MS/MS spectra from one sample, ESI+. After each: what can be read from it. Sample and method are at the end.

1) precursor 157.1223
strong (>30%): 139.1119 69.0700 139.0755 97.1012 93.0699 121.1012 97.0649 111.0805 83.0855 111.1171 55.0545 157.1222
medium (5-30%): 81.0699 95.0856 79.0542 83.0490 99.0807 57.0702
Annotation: Ion C9H17O2+, likely [M+H]+ of C9H16O2; structure open. Class: Lactones. tR 5.3 min.
Possible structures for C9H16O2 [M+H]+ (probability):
- 0.03 Hept-trans-2-en-1-yl acetate, CCCCC=CCOC(C)=O
- 0.03 hex-2-en-1-yl propanoate, CCCC=CCOC(=O)CC
- 0.03 Delta-nonalactone, CCCCC1CCCC(=O)O1
- 0.03 Allyl hexanoate, C=CCOC(=O)CCCCC
- 0.88 other
Fragment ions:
- 157.1222: C9H17O2+ (precursor)
- 139.1119: C9H15O+ (H2O lost)
- 121.1012: C9H13+ (2 H2O lost)
- 111.1171: C8H15+ (CH2O2 lost)
- 111.0805: C7H11O+ (C2H6O lost)
- 99.0807: C6H11O+ (C3H6O lost)
- 97.1012: C7H13+ (C2H4O2 lost)
- 97.0649: C6H9O+ (C3H8O lost)
- 95.0856: C7H11+ (C2H6O2 lost)
- 93.0699: C7H9+ (C2H8O2 lost)
- 83.0855: C6H11+ (C3H6O2 lost)
- 83.0490: C5H7O+ (C4H10O lost)
- 81.0699: C6H9+ (C3H8O2 lost)
- 79.0542: C6H7+ (C3H10O2 lost)
- 69.0700: C5H9+ (C4H8O2 lost)
- 57.0702: C4H9+
- 55.0545: C4H7+

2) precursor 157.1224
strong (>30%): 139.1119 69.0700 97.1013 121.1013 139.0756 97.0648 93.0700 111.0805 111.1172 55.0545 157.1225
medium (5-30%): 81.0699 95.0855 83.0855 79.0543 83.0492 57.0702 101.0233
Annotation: Ion C9H17O2+, likely [M+H]+ of C9H16O2; structure open. Class: Lactones. tR 5.7 min.
Possible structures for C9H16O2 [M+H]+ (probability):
- 0.03 Hept-trans-2-en-1-yl acetate, CCCCC=CCOC(C)=O
- 0.03 hex-2-en-1-yl propanoate, CCCC=CCOC(=O)CC
- 0.03 Delta-nonalactone, CCCCC1CCCC(=O)O1
- 0.03 Allyl hexanoate, C=CCOC(=O)CCCCC
- 0.88 other
Fragment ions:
- 157.1225: C9H17O2+ (precursor)
- 139.1119: C9H15O+ (H2O lost)
- 121.1013: C9H13+ (2 H2O lost)
- 111.1172: C8H15+ (CH2O2 lost)
- 111.0805: C7H11O+ (C2H6O lost)
- 97.1013: C7H13+ (C2H4O2 lost)
- 97.0648: C6H9O+ (C3H8O lost)
- 95.0855: C7H11+ (C2H6O2 lost)
- 93.0700: C7H9+ (C2H8O2 lost)
- 83.0855: C6H11+ (C3H6O2 lost)
- 83.0492: C5H7O+ (C4H10O lost)
- 81.0699: C6H9+ (C3H8O2 lost)
- 79.0543: C6H7+ (C3H10O2 lost)
- 69.0700: C5H9+ (C4H8O2 lost)
- 57.0702: C4H9+
- 55.0545: C4H7+

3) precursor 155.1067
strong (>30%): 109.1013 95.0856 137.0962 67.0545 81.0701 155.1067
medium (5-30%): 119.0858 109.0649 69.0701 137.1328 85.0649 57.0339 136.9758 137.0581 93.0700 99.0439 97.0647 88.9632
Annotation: Ion C9H15O2+, likely [M+H]+ of C9H14O2; structure open. tR 5.8 min.
Possible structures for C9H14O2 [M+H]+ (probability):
- 0.18 5-pent-1-enyloxolan-2-one, CCCC=CC1CCC(=O)O1
- 0.82 other
Fragment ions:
- 155.1067: C9H15O2+ (precursor)
- 137.0962: C9H13O+ (H2O lost)
- 119.0858: C9H11+ (2 H2O lost)
- 109.1013: C8H13+ (CH2O2 lost)
- 109.0649: C7H9O+ (C2H6O lost)
- 99.0439: C5H7O2+ (C4H8 lost)
- 97.0647: C6H9O+ (C3H6O lost)
- 95.0856: C7H11+ (C2H4O2 lost)
- 93.0700: C7H9+ (C2H6O2 lost)
- 85.0649: C5H9O+ (C4H6O lost)
- 81.0701: C6H9+ (C3H6O2 lost)
- 69.0701: C5H9+ (C4H6O2 lost)
- 67.0545: C5H7+ (C4H8O2 lost)
- 57.0339: C3H5O+ (C6H10O lost)

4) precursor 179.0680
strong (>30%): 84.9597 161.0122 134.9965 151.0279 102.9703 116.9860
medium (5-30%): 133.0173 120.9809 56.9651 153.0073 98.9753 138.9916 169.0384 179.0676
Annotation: No annotation. tR 6.0 min.

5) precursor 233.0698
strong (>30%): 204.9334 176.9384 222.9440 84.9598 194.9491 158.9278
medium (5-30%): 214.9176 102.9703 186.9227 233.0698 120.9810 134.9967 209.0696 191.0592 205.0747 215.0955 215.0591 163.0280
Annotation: Unassigned. tR 6.0 min.

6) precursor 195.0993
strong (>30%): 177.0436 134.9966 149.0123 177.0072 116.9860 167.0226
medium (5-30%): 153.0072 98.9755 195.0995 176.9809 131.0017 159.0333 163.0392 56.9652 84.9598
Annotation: No confident match or formula. tR 6.1 min.

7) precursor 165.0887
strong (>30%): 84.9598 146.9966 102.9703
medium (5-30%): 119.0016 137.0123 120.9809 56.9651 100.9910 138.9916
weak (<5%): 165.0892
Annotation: No confident match or formula. tR 6.1 min.

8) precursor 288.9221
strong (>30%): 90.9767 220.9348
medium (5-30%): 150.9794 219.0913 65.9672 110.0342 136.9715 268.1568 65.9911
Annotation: Not annotated. tR 6.1 min.

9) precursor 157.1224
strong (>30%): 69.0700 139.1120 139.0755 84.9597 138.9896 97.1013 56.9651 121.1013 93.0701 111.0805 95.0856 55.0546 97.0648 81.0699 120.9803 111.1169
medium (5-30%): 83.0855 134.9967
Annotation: Ion C9H17O2+, likely [M+H]+ of C9H16O2; structure open. tR 6.2 min.
Possible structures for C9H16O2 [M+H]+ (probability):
- 0.25 Hept-trans-2-en-1-yl acetate, CCCCC=CCOC(C)=O
- 0.08 Allyl hexanoate, C=CCOC(=O)CCCCC
- 0.05 hex-2-en-1-yl propanoate, CCCC=CCOC(=O)CC
- 0.04 Delta-nonalactone, CCCCC1CCCC(=O)O1
- 0.58 other
Fragment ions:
- 139.1120: C9H15O+ (H2O lost)
- 121.1013: C9H13+ (2 H2O lost)
- 111.1169: C8H15+ (CH2O2 lost)
- 111.0805: C7H11O+ (C2H6O lost)
- 97.1013: C7H13+ (C2H4O2 lost)
- 97.0648: C6H9O+ (C3H8O lost)
- 95.0856: C7H11+ (C2H6O2 lost)
- 93.0701: C7H9+ (C2H8O2 lost)
- 83.0855: C6H11+ (C3H6O2 lost)
- 81.0699: C6H9+ (C3H8O2 lost)
- 69.0700: C5H9+ (C4H8O2 lost)
- 55.0546: C4H7+

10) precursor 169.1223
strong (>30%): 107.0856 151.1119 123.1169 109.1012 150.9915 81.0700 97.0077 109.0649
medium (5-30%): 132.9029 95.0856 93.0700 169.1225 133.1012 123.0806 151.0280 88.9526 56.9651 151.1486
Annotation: Ion C10H17O2+, likely [M+H]+ of C10H16O2; structure open. tR 6.3 min.
Fragment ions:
- 169.1225: C10H17O2+ (precursor)
- 151.1119: C10H15O+ (H2O lost)
- 133.1012: C10H13+ (2 H2O lost)
- 123.1169: C9H15+ (CH2O2 lost)
- 123.0806: C8H11O+ (C2H6O lost)
- 109.1012: C8H13+ (C2H4O2 lost)
- 109.0649: C7H9O+ (C3H8O lost)
- 107.0856: C8H11+ (C2H6O2 lost)
- 95.0856: C7H11+ (C3H6O2 lost)
- 93.0700: C7H9+ (C3H8O2 lost)
- 81.0700: C6H9+ (C4H8O2 lost)

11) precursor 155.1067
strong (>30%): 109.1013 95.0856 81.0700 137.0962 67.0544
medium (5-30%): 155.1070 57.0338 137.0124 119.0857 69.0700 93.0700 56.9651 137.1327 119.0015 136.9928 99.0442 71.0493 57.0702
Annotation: Ion C9H15O2+, likely [M+H]+ of C9H14O2; structure open. tR 6.3 min.
Possible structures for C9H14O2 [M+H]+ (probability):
- 0.18 5-pent-1-enyloxolan-2-one, CCCC=CC1CCC(=O)O1
- 0.82 other
Fragment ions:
- 155.1070: C9H15O2+ (precursor)
- 137.0962: C9H13O+ (H2O lost)
- 119.0857: C9H11+ (2 H2O lost)
- 109.1013: C8H13+ (CH2O2 lost)
- 99.0442: C5H7O2+ (C4H8 lost)
- 95.0856: C7H11+ (C2H4O2 lost)
- 93.0700: C7H9+ (C2H6O2 lost)
- 81.0700: C6H9+ (C3H6O2 lost)
- 71.0493: C4H7O+ (C5H8O lost)
- 69.0700: C5H9+ (C4H6O2 lost)
- 67.0544: C5H7+ (C4H8O2 lost)
- 57.0702: C4H9+ (C5H6O2 lost)
- 57.0338: C3H5O+ (C6H10O lost)

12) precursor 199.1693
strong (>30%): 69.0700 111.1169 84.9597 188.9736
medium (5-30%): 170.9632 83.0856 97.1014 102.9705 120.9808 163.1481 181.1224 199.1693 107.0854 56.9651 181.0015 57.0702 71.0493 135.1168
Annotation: Composition C12H23O2+; not identified further. tR 6.3 min.
Possible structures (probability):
- 0.16 CC(C)C(=O)OCC(C)(C)C(O)C(C)C as [M+H-H2O]+
- 0.07 (1-hydroxy-2,2,4-trimethylpentan-3-yl) 2-methylpropanoate, CC(C)C(=O)OC(C(C)C)C(C)(C)CO as [M+H-H2O]+
- 0.04 [(Z)-oct-5-enyl] 2-methylpropanoate, CCC=CCCCCOC(=O)C(C)C as [M+H]+
- 0.73 other
Fragment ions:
- 199.1693: C12H23O2+ (precursor)
- 163.1481: C12H19+ (2 H2O lost)
- 135.1168: C10H15+ (C2H8O2 lost)
- 111.1169: C8H15+ (C4H8O2 lost)
- 107.0854: C8H11+ (C4H12O2 lost)
- 97.1014: C7H13+
- 83.0856: C6H11+
- 71.0493: C4H7O+
- 69.0700: C5H9+
- 57.0702: C4H9+

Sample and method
Acquired on: Q Exactive HF
Method: positive mode LC-MS/MS, Q Exactive HF
Run type: blank
Project: DOM Interlab-LCMS 2021 - Lab24
